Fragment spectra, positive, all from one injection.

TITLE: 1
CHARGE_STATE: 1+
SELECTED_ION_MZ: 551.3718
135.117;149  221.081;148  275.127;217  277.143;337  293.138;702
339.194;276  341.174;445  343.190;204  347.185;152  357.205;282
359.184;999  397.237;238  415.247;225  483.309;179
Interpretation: Ion formula probably C35H51O5+. Likely class: Prenol lipids. Estimated probability 0.76. RT = 10.6 min.
Peak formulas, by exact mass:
  135.117 C10H15+
  221.081 C12H13O4+
  275.127 C16H19O4+
  277.143 C16H21O4+
  293.138 C16H21O5+
  339.194 C22H27O3+
  341.174 C21H25O4+
  343.190 C21H27O4+
  347.185 C20H27O5+
  357.205 C22H29O4+
  359.184 C21H27O5+
  397.237 C25H33O4+
  415.247 C25H35O5+
  483.309 C30H43O5+ (C5H8 lost)

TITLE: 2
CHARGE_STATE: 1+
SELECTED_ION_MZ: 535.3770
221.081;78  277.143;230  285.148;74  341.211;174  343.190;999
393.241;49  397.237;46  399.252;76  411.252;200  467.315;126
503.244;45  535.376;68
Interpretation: Ion formula probably C35H51O4+. Estimated probability 0.76. RT = 10.6 min.
Peak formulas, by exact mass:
  221.081 C12H13O4+
  277.143 C16H21O4+
  285.148 C18H21O3+
  341.211 C22H29O3+
  343.190 C21H27O4+
  393.241 C26H33O3+
  397.237 C25H33O4+
  399.252 C25H35O4+
  411.252 C26H35O4+
  467.315 C30H43O4+ (C5H8 lost)
  535.376 C35H51O4+ (precursor)

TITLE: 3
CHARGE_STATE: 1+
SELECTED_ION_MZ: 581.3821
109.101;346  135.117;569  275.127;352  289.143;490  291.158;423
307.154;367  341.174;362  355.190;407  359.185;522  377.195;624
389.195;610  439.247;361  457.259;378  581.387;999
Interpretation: No annotation. RT = 10.7 min

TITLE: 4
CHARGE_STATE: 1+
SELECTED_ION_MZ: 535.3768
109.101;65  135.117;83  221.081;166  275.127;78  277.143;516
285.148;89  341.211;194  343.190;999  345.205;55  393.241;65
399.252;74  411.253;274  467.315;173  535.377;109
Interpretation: Ion formula probably C35H51O4+. Estimated probability 0.76. RT = 10.8 min.
Peak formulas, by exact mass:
  109.101 C8H13+
  135.117 C10H15+
  221.081 C12H13O4+
  275.127 C16H19O4+
  277.143 C16H21O4+
  285.148 C18H21O3+
  341.211 C22H29O3+
  343.190 C21H27O4+
  345.205 C21H29O4+
  393.241 C26H33O3+
  399.252 C25H35O4+
  411.253 C26H35O4+
  467.315 C30H43O4+ (C5H8 lost)
  535.377 C35H51O4+ (precursor)

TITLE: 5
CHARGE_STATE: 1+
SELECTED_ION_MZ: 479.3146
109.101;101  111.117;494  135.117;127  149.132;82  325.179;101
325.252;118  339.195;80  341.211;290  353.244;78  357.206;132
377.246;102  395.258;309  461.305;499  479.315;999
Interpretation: Ion formula probably C31H43O4+. Estimated probability 0.60. RT = 10.9 min.
Peak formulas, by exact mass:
  109.101 C8H13+
  111.117 C8H15+
  135.117 C10H15+
  149.132 C11H17+
  325.179 C21H25O3+
  325.252 C23H33O+
  339.195 C22H27O3+
  341.211 C22H29O3+
  357.206 C22H29O4+
  377.246 C26H33O2+
  395.258 C26H35O3+ (C5H8O lost)
  461.305 C31H41O3+ (H2O lost)
  479.315 C31H43O4+ (precursor)

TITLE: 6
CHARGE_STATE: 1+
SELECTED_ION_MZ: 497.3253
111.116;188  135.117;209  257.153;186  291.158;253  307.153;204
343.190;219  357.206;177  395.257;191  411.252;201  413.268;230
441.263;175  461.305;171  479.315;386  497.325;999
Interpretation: Ion formula probably C31H45O5+. Estimated probability 0.90. RT = 10.9 min.
Peak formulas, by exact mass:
  111.116 C8H15+
  135.117 C10H15+
  257.153 C17H21O2+
  291.158 C17H23O4+
  307.153 C17H23O5+
  343.190 C21H27O4+
  357.206 C22H29O4+
  395.257 C26H35O3+
  411.252 C26H35O4+ (C5H10O lost)
  413.268 C26H37O4+ (C5H8O lost)
  441.263 C27H37O5+ (C4H8 lost)
  461.305 C31H41O3+ (2 H2O lost)
  479.315 C31H43O4+ (H2O lost)
  497.325 C31H45O5+ (precursor)

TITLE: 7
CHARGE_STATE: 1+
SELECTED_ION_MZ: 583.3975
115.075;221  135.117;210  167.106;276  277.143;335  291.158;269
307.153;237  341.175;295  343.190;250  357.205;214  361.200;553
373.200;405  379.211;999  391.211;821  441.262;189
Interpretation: Ion formula C36H55O6+; adduct and structure open. Estimated probability 0.98. RT = 10.9 min.
Peak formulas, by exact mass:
  115.075 C6H11O2+
  135.117 C10H15+
  167.106 C10H15O2+
  277.143 C16H21O4+
  291.158 C17H23O4+
  307.153 C17H23O5+
  341.175 C21H25O4+
  343.190 C21H27O4+
  357.205 C22H29O4+
  361.200 C21H29O5+
  373.200 C22H29O5+
  379.211 C21H31O6+
  391.211 C22H31O6+
  441.262 C27H37O5+

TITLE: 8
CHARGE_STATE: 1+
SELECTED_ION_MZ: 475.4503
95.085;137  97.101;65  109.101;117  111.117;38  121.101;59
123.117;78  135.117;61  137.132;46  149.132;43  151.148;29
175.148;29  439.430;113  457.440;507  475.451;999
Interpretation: Ion formula C32H59O2+; adduct and structure open. Likely class: Fatty Acyls. Estimated probability 0.99. RT = 11.0 min.
Peak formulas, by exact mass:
  95.085 C7H11+
  97.101 C7H13+
  109.101 C8H13+
  111.117 C8H15+
  121.101 C9H13+
  123.117 C9H15+
  135.117 C10H15+
  137.132 C10H17+
  149.132 C11H17+
  151.148 C11H19+
  175.148 C13H19+
  439.430 C32H55+ (2 H2O lost)
  457.440 C32H57O+ (H2O lost)
  475.451 C32H59O2+ (precursor)

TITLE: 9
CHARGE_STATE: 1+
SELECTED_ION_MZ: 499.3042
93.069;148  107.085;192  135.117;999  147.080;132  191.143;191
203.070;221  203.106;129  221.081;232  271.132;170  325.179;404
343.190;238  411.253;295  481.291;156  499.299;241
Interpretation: Ion formula C30H43O6+; adduct and structure open. Estimated probability 0.97. RT = 11.1 min.
Peak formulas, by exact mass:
  93.069 C7H9+
  107.085 C8H11+
  135.117 C10H15+
  147.080 C10H11O+
  191.143 C13H19O+
  203.070 C12H11O3+
  203.106 C13H15O2+
  221.081 C12H13O4+
  271.132 C17H19O3+
  325.179 C21H25O3+
  343.190 C21H27O4+
  411.253 C26H35O4+ (C4H8O2 lost)
  499.299 C30H43O6+ (precursor)

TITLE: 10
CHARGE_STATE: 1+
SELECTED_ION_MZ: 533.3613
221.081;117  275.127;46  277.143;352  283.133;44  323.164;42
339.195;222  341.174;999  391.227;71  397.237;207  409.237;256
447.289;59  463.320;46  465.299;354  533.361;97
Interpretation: Ion formula probably C35H49O4+. Estimated probability 0.87. RT = 11.1 min.
Peak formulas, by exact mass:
  221.081 C12H13O4+
  275.127 C16H19O4+
  277.143 C16H21O4+
  283.133 C18H19O3+
  323.164 C21H23O3+
  339.195 C22H27O3+
  341.174 C21H25O4+
  391.227 C26H31O3+
  397.237 C25H33O4+
  409.237 C26H33O4+
  447.289 C30H39O3+ (C5H10O lost)
  463.320 C31H43O3+ (C4H6O lost)
  465.299 C30H41O4+ (C5H8 lost)
  533.361 C35H49O4+ (precursor)

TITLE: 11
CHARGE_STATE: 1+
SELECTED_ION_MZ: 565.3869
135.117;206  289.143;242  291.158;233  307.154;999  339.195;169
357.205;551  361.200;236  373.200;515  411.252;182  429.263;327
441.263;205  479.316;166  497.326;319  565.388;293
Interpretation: Ion formula C36H53O5+; adduct and structure open. Estimated probability 0.92. RT = 11.1 min.
Peak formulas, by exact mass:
  135.117 C10H15+
  289.143 C17H21O4+
  291.158 C17H23O4+
  307.154 C17H23O5+
  339.195 C22H27O3+
  357.205 C22H29O4+
  361.200 C21H29O5+
  373.200 C22H29O5+
  411.252 C26H35O4+
  429.263 C26H37O5+
  441.263 C27H37O5+
  479.316 C31H43O4+ (C5H10O lost)
  497.326 C31H45O5+ (C5H8 lost)
  565.388 C36H53O5+ (precursor)

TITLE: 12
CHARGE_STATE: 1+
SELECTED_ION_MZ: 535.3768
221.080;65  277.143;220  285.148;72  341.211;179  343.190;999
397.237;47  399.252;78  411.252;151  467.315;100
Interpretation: Ion formula probably C35H51O4+. Estimated probability 0.76. RT = 11.2 min.
Peak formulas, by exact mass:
  221.080 C12H13O4+
  277.143 C16H21O4+
  285.148 C18H21O3+
  341.211 C22H29O3+
  343.190 C21H27O4+
  397.237 C25H33O4+
  399.252 C25H35O4+
  411.252 C26H35O4+
  467.315 C30H43O4+ (C5H8 lost)

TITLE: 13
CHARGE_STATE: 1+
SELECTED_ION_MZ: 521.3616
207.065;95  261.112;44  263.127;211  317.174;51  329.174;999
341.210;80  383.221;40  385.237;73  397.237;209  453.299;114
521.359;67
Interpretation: Precursor ion composition C34H49O4+; no structure assigned. RT = 11.2 min.
Peak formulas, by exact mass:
  207.065 C11H11O4+
  261.112 C15H17O4+
  263.127 C15H19O4+
  317.174 C19H25O4+
  329.174 C20H25O4+
  341.210 C22H29O3+
  383.221 C24H31O4+
  385.237 C24H33O4+
  397.237 C25H33O4+
  453.299 C29H41O4+ (C5H8 lost)
  521.359 C34H49O4+ (precursor)

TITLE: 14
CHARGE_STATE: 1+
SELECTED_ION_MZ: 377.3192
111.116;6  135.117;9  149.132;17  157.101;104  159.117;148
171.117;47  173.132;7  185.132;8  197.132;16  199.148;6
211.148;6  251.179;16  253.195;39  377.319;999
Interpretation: Ion formula probably C28H41+. Estimated probability 0.75. RT = 11.2 min.
Peak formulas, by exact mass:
  111.116 C8H15+
  135.117 C10H15+
  149.132 C11H17+
  157.101 C12H13+
  159.117 C12H15+
  171.117 C13H15+
  173.132 C13H17+
  185.132 C14H17+
  197.132 C15H17+
  199.148 C15H19+
  211.148 C16H19+
  251.179 C19H23+
  253.195 C19H25+
  377.319 C28H41+ (precursor)

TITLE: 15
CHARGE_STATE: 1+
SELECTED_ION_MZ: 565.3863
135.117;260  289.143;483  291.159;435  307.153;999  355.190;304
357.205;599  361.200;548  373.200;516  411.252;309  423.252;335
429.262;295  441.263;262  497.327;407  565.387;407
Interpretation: Ion formula C36H53O5+; adduct and structure open. Estimated probability 0.97. RT = 11.3 min.
Peak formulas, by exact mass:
  135.117 C10H15+
  289.143 C17H21O4+
  291.159 C17H23O4+
  307.153 C17H23O5+
  355.190 C22H27O4+
  357.205 C22H29O4+
  361.200 C21H29O5+
  373.200 C22H29O5+
  411.252 C26H35O4+
  423.252 C27H35O4+
  429.262 C26H37O5+
  441.263 C27H37O5+
  497.327 C31H45O5+ (C5H8 lost)
  565.387 C36H53O5+ (precursor)

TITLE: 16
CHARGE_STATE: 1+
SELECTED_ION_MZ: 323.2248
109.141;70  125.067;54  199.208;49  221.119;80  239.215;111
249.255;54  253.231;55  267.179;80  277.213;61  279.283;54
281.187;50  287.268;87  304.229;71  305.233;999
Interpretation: No annotation. RT = 11.3 min

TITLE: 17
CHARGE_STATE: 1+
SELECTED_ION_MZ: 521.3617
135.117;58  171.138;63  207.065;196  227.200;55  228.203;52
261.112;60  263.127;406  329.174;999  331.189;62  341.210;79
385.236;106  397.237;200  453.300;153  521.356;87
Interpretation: Precursor ion composition C34H49O4+; no structure assigned. RT = 11.4 min.
Peak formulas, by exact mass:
  135.117 C10H15+
  171.138 C10H19O2+
  207.065 C11H11O4+
  227.200 C14H27O2+
  261.112 C15H17O4+
  263.127 C15H19O4+
  329.174 C20H25O4+
  331.189 C20H27O4+
  341.210 C22H29O3+
  385.236 C24H33O4+
  397.237 C25H33O4+
  453.300 C29H41O4+ (C5H8 lost)
  521.356 C34H49O4+ (precursor)

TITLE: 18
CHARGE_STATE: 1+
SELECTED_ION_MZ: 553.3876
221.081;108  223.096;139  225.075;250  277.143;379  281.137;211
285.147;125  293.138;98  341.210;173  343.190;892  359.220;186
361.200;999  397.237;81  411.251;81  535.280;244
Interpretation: Likely formula C35H52O5 ([M+H]+, ion C35H53O5+). Likely class: Prenol lipids. Estimated probability 0.92. RT = 11.4 min.
Peak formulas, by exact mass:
  221.081 C12H13O4+
  223.096 C12H15O4+
  225.075 C11H13O5+
  277.143 C16H21O4+
  281.137 C15H21O5+
  285.147 C18H21O3+
  293.138 C16H21O5+
  341.210 C22H29O3+
  343.190 C21H27O4+
  359.220 C22H31O4+
  361.200 C21H29O5+
  397.237 C25H33O4+
  411.251 C26H35O4+
Chance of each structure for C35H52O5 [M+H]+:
  0.14 CC(C)=CCCC(C)=CCC12CC3CC(C(C)(C)O)C(CC=C(C)C)(C1=O)C(=O)C(C(=O)C(C)C)(C2=O)C3(C)C
  0.04 CCC(C)C(=O)C12C(=O)C3=C(OC(C(C)(C)O)C3)C(CC=C(C)C)(CC(CC=C(C)C)C1(C)CC=C(C)C)C2=O
  0.04 8-Hydroxyhyperforin 8,1-hemiacetal, CC(C)=CCCC1(C)C(CC=C(C)C)CC2(CC=C(C)C)C(=O)C3(CC=C(C)C)OC2(O)C1(C(=O)C(C)C)C3=O
  0.03 furohyperforin, CC(C)=CCCC1(C)C(CC=C(C)C)CC23CC(C(C)(C)O)OC2=C(CC=C(C)C)C(=O)C1(C(=O)C(C)C)C3=O
  0.75 not listed

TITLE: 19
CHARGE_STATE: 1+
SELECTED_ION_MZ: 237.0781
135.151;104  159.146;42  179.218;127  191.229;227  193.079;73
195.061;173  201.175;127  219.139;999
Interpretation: No annotation. RT = 11.5 min

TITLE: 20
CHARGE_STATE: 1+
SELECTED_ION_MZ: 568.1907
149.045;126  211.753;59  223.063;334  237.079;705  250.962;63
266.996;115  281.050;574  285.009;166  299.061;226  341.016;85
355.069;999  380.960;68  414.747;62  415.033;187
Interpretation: Not annotated. RT = 11.5 min

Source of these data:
Source given for the study: soil microbial community
MS platform: LTQ Orbitrap Velos Pro
Time: 180 min after wet-up
Treatment: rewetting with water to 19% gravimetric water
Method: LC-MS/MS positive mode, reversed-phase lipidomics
Material: arid grassland soil
Study: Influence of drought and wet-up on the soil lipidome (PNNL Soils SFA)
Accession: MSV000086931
